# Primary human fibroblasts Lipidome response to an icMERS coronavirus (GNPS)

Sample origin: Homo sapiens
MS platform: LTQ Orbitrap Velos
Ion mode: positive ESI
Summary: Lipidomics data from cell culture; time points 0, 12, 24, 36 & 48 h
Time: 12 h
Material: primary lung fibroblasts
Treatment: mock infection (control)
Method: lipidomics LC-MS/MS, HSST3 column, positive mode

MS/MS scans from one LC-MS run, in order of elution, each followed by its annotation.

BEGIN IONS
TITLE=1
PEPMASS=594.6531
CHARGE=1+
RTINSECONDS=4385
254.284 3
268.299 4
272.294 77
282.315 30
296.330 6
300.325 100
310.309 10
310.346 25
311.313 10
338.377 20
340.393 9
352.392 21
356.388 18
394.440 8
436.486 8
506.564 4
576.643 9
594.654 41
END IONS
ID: Ion formula C40H84NO+; adduct and structure open. Class: Organonitrogen compounds.
Annotated peaks: 594.654 C40H84NO+ (precursor); 576.643 C40H82N+ loss of H2O; 436.486 C30H62N+ loss of C10H22O; 394.440 C27H56N+; 356.388 C23H50NO+; 352.392 C24H50N+; 340.393 C23H50N+; 338.377 C23H48N+; 310.346 C21H44N+; 300.325 C19H42NO+; 296.330 C20H42N+; 282.315 C19H40N+; 272.294 C17H38NO+; 268.299 C18H38N+

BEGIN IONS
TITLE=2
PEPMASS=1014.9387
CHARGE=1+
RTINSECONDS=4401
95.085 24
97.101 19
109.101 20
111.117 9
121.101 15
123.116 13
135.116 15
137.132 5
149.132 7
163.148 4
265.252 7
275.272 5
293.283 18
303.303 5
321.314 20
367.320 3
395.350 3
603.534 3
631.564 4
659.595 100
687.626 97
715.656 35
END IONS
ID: Level 3: TG 62:3 | C65H120O6 | [M+NH4]+. Only the total of carbons and double bonds is known.
Annotated peaks: 715.656 C47H87O4+; 687.626 C45H83O4+; 659.595 C43H79O4+; 631.564 C41H75O4+; 321.314 C22H41O+; 303.303 C22H39+; 293.283 C20H37O+; 275.272 C20H35+; 265.252 C18H33O+; 149.132 C11H17+; 137.132 C10H17+; 135.116 C10H15+; 123.116 C9H15+; 121.101 C9H13+; 111.117 C8H15+; 109.101 C8H13+; 97.101 C7H13+; 95.085 C7H11+

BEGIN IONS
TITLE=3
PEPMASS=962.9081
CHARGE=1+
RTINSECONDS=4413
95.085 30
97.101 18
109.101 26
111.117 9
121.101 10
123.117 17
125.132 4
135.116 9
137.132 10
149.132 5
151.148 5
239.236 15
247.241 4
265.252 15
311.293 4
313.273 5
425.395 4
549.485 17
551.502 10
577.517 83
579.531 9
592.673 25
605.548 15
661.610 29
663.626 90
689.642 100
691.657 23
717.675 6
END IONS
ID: Ion formula C61H120NO6+; adduct and structure open.
Annotated peaks: 717.675 C47H89O4+; 691.657 C45H87O4+; 689.642 C45H85O4+; 663.626 C43H83O4+; 661.610 C43H81O4+; 605.548 C39H73O4+; 592.673 C41H86N+; 579.531 C37H71O4+; 577.517 C37H69O4+; 551.502 C35H67O4+; 549.485 C35H65O4+; 313.273 C19H37O3+; 265.252 C18H33O+; 247.241 C18H31+; 239.236 C16H31O+; 151.148 C11H19+; 149.132 C11H17+; 137.132 C10H17+; 135.116 C10H15+; 125.132 C9H17+; 123.117 C9H15+; 121.101 C9H13+; 111.117 C8H15+; 109.101 C8H13+; 97.101 C7H13+; 95.085 C7H11+

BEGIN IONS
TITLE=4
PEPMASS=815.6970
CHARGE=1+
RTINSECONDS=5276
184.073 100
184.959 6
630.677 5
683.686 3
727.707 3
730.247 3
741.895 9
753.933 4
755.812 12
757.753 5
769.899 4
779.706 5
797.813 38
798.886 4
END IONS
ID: SM 42:1;O2, C47H95N2O6P, [M+H]+; sphingomyelin by its class-specific fragments.
Annotated peaks: 184.073 C5H15NO4P+
